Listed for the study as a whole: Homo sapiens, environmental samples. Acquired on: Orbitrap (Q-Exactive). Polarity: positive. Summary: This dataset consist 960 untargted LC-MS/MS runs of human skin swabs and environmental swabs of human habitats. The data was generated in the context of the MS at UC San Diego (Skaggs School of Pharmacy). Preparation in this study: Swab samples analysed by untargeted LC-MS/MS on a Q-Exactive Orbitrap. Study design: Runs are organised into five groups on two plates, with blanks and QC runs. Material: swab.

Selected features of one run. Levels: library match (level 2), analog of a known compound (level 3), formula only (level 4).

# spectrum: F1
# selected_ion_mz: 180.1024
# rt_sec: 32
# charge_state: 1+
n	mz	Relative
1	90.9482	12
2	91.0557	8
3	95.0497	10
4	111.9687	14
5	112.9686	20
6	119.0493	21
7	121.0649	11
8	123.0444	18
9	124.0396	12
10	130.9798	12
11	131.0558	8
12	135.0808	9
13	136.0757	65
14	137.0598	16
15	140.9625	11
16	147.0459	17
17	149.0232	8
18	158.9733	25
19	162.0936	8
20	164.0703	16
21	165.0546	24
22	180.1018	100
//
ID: The ion is C10H14NO2+.
Fragment ions: m/z 95.0497 C6H7O+; m/z 119.0493 C8H7O+; m/z 121.0649 C8H9O+; m/z 123.0444 C7H7O2+; m/z 124.0396 C6H6NO2+; m/z 135.0808 C9H11O+; m/z 136.0757 C8H10NO+; m/z 137.0598 C8H9O2+; m/z 164.0703 C9H10NO2+; m/z 180.1018 precursor

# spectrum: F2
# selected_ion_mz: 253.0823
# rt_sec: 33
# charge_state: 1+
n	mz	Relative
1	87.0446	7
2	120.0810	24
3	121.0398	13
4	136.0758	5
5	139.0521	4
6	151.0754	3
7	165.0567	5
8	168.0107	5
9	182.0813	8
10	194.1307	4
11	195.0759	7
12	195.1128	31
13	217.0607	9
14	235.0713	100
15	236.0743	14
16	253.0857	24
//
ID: The ion is C11H13N2O5+.
Fragment ions: m/z 87.0446 C4H7O2+; m/z 120.0810 C8H10N+; m/z 121.0398 C6H5N2O+; m/z 136.0758 C8H10NO+; m/z 182.0813 C9H12NO3+; m/z 195.0759 C9H11N2O3+; m/z 217.0607 C11H9N2O3+; m/z 235.0713 C11H11N2O4+

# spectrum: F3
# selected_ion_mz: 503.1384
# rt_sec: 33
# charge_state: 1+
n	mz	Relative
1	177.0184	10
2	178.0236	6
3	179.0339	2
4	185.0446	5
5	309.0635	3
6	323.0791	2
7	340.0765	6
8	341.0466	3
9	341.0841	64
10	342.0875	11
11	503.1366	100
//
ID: C19H28NaO14+; most likely C19H28O14 as [M+Na]+. No structure assigned. Class: Organooxygen compounds.
Candidates for C19H28O14 [M+Na]+, with the chance of each: COc1cc(O)cc(OC2OC(CO)C(O)C(O)C2O)c1OC1OC(CO)C(O)C(O)C1O (in silico) 11%; COc1c(OC2OC(CO)C(O)C(O)C2O)ccc(OC2OC(CO)C(O)C(O)C2O)c1O (in silico) 4%; COc1cc(OC2OC(CO)C(O)C(O)C2O)cc(O)c1OC1OC(CO)C(O)C(O)C1O (in silico) 4%; other 81%
Fragment ions: m/z 177.0184 C9H5O4+; m/z 185.0446 C8H9O5+; m/z 340.0765 C13H17NaO9+•; m/z 341.0841 C13H18NaO9+; m/z 503.1366 precursor

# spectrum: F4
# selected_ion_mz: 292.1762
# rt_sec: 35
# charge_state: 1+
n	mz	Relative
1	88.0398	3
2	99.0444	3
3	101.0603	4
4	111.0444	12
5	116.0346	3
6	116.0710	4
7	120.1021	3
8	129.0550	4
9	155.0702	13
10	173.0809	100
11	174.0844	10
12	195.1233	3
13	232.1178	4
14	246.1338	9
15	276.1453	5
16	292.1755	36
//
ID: The ion is C13H26NO6+.
Fragment ions: m/z 101.0603 C5H9O2+; m/z 111.0444 C6H7O2+; m/z 129.0550 C6H9O3+; m/z 155.0702 C8H11O3+; m/z 173.0809 C8H13O4+; m/z 246.1338 C11H20NO5+; m/z 276.1453 C12H22NO6+; m/z 292.1755 precursor

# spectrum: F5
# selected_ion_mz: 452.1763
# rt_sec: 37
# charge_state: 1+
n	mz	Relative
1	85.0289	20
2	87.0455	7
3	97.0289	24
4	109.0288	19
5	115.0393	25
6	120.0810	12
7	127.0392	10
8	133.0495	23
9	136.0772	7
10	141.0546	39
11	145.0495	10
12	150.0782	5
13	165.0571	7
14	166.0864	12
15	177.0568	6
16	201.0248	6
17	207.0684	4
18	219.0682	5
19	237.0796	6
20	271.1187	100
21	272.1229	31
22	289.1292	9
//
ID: C18H30NO12+; most likely C18H26O12 as [M+NH4]+. No structure assigned.
Fragment ions: m/z 85.0289 C4H5O2+; m/z 97.0289 C5H5O2+; m/z 109.0288 C6H5O2+; m/z 115.0393 C5H7O3+; m/z 127.0392 C6H7O3+; m/z 133.0495 C5H9O4+; m/z 141.0546 C7H9O3+; m/z 145.0495 C6H9O4+; m/z 166.0864 C9H12NO2+; m/z 201.0248 C4H9O9+; m/z 271.1187 C13H19O6+; m/z 289.1292 C13H21O7+

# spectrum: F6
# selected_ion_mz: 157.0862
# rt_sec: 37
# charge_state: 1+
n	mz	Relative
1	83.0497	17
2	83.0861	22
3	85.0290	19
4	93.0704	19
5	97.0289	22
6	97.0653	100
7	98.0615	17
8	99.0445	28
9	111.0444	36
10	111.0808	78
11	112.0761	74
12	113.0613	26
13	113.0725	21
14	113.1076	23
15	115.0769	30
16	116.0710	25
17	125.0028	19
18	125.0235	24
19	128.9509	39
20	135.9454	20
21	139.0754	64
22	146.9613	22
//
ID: The ion is C8H13O3+.
Fragment ions: m/z 83.0497 C5H7O+; m/z 83.0861 C6H11+; m/z 85.0290 C4H5O2+; m/z 93.0704 C7H9+; m/z 97.0289 C5H5O2+; m/z 97.0653 C6H9O+; m/z 99.0445 C5H7O2+; m/z 111.0444 C6H7O2+; m/z 111.0808 C7H11O+; m/z 139.0754 C8H11O2+

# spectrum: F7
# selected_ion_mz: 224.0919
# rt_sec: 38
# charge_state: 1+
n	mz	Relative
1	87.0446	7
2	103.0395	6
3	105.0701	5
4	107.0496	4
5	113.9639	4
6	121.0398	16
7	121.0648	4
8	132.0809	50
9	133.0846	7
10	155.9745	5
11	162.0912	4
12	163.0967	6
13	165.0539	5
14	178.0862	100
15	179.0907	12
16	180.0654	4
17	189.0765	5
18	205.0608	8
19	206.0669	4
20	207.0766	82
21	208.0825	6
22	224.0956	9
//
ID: C11H14NO4+; most likely C11H13NO4 as [M+H]+. No structure assigned.
Candidates for C11H13NO4 [M+H]+, with the chance of each: 2-(carboxymethylamino)-3-phenylpropanoic acid, O=C(O)CNC(Cc1ccccc1)C(=O)O 11%; other 89%
Fragment ions: m/z 87.0446 C4H7O2+; m/z 103.0395 C4H7O3+; m/z 105.0701 C8H9+; m/z 121.0648 C8H9O+; m/z 132.0809 C9H10N+; m/z 162.0912 C10H12NO+; m/z 178.0862 C10H12NO2+; m/z 180.0654 C9H10NO3+

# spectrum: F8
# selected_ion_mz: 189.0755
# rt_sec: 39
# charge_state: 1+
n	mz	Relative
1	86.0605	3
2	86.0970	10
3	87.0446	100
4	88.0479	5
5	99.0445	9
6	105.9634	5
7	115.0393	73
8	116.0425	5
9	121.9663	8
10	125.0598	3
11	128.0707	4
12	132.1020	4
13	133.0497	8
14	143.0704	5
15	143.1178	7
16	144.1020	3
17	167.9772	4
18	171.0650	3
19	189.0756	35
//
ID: The ion is C8H13O5+.
Fragment ions: m/z 87.0446 C4H7O2+; m/z 99.0445 C5H7O2+; m/z 115.0393 C5H7O3+; m/z 133.0497 C5H9O4+; m/z 143.0704 C7H11O3+; m/z 189.0756 precursor

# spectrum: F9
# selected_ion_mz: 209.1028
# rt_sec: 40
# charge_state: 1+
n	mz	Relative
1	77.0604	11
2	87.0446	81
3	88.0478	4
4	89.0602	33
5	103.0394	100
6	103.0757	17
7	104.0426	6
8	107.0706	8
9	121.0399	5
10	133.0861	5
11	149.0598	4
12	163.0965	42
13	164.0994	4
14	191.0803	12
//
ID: The ion is C8H17O6+.
Fragment ions: m/z 77.0604 C3H9O2+; m/z 87.0446 C4H7O2+; m/z 89.0602 C4H9O2+; m/z 103.0394 C4H7O3+; m/z 103.0757 C5H11O2+; m/z 107.0706 C4H11O3+; m/z 163.0965 C7H15O4+

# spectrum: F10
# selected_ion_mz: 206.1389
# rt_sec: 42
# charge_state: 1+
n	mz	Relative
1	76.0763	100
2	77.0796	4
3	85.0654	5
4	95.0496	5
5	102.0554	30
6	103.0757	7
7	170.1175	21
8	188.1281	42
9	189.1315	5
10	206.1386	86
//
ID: [M+H]+, C9H19NO4, CC(C)(CO)C(O)C(=O)NCCCO, Dexpanthenol [level 2].
Fragment ions: m/z 76.0763 C3H10NO+; m/z 85.0654 C5H9O+; m/z 95.0496 C6H7O+; m/z 102.0554 C4H8NO2+ (piece *C(=O)NCCCO); m/z 103.0757 C5H11O2+ (piece *C(O)C(C)(C)CO); m/z 170.1175 C9H16NO2+; m/z 188.1281 C9H18NO3+; m/z 206.1386 precursor

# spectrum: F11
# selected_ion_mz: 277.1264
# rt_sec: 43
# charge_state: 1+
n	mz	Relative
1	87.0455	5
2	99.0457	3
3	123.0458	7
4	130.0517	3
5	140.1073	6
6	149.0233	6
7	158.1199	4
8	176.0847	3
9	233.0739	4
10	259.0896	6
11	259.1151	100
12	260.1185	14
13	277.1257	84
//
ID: No annotation.

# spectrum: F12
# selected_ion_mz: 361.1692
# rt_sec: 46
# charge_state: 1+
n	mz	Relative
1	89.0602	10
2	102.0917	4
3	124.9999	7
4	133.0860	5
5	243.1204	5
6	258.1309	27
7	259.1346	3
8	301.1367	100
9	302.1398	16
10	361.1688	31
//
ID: Unassigned.
